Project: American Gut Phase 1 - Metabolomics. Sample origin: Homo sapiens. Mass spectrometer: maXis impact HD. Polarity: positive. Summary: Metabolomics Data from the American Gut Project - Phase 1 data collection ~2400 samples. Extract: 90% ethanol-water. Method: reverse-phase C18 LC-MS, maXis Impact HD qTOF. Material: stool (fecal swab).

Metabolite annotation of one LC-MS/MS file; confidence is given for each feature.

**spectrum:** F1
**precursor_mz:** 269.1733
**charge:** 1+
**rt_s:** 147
93.068=4% [C7H9+]
95.083=5%
133.100=9% [C10H13+]
135.077=6%
147.115=6% [C11H15+]
151.108=5%
156.010=4%
159.113=5%
161.129=4%
163.145=6%
175.109=7%
179.106=9% [C11H15O2+]
187.146=5% [C14H19+]
191.142=10% [C13H19O+]
193.121=9% [C12H17O2+]
203.143=4% [C14H19O+]
205.158=4% [C14H21O+]
233.152=16% [C15H21O2+]
234.155=5%
251.164=22% [C15H23O3+]
252.165=4%
269.173=100% [C15H25O4+ precursor]
//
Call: Composition C15H25O4+; not identified further. Estimated probability 1.00.

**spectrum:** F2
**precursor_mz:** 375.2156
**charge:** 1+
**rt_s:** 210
119.084=11% [C9H11+]
159.080=9% [C11H11O+]
159.117=8% [C12H15+]
173.096=9% [C12H13O+]
173.131=12% [C13H17+]
209.130=14% [C16H17+]
253.159=8%
269.189=17% [C19H25O+]
271.166=9% [C18H23O2+]
287.202=9%
293.192=32%
294.192=9%
311.201=69%
312.203=20%
313.214=10% [C21H29O2+]
329.211=100% [C21H29O3+]
330.214=23%
339.197=13%
357.206=69% [C22H29O4+]
358.206=20%
359.221=17%
375.216=39% [C22H31O5+ precursor]
//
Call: Ion C22H31O5+, likely [M+H]+ of C22H30O5; structure open. Estimated probability 0.97.

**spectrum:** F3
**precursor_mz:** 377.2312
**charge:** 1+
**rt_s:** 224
131.084=4% [C10H11+]
149.092=4%
157.099=4%
169.101=7% [C13H13+]
171.116=8% [C13H15+]
187.113=6%
197.135=4%
253.196=9%
255.173=5% [C18H23O+]
259.171=4%
271.204=6% [C19H27O+]
277.197=4%
295.206=17%
297.215=5%
311.198=7% [C21H27O2+]
313.216=100% [C21H29O2+]
314.218=20%
323.196=4%
331.226=13% [C21H31O3+]
359.220=38% [C22H31O4+]
360.229=8%
377.231=10% [C22H33O5+ precursor]
//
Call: Ion C22H33O5+, likely [M+H]+ of C22H32O5; structure open. Estimated probability 0.91.

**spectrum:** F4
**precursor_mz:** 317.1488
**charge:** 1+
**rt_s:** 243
173.082=14%
186.112=8% [C9H16NO3+]
187.125=14%
188.110=10%
201.138=32% [C13H17N2+]
211.124=10%
212.198=12%
214.107=9% [C10H16NO4+]
227.117=8% [C14H15N2O+]
228.120=8% [C11H18NO4+]
229.132=92% [C14H17N2O+]
230.133=39%
243.153=12%
255.120=8%
257.126=100% [C15H17N2O2+]
271.144=29% [C16H19N2O2+]
272.143=13%
289.154=73% [C16H21N2O3+]
290.155=10%
299.138=61% [C17H19N2O3+]
300.145=13%
317.149=63% [C17H21N2O4+ precursor]
//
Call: Ion C17H21N2O4+, likely [M+H]+ of C17H20N2O4; structure open. Estimated probability 0.84.

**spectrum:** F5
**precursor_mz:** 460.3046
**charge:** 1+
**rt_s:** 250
109.100=4% [C8H13+]
149.096=5% [C10H13O+]
161.132=24% [C12H17+]
170.080=8% [C8H12NO3+]
171.112=4%
173.100=5%
180.099=8%
192.098=5%
271.204=13% [C19H27O+]
302.142=4%
367.123=5%
381.140=5%
423.219=5%
424.280=40% [C27H38NO3+]
425.283=9%
427.283=4%
441.266=4%
442.258=5%
442.297=26%
444.313=10%
445.296=5%
460.304=100% [C27H42NO5+ precursor]
//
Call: Composition C27H42NO5+; not identified further. Estimated probability 0.94.
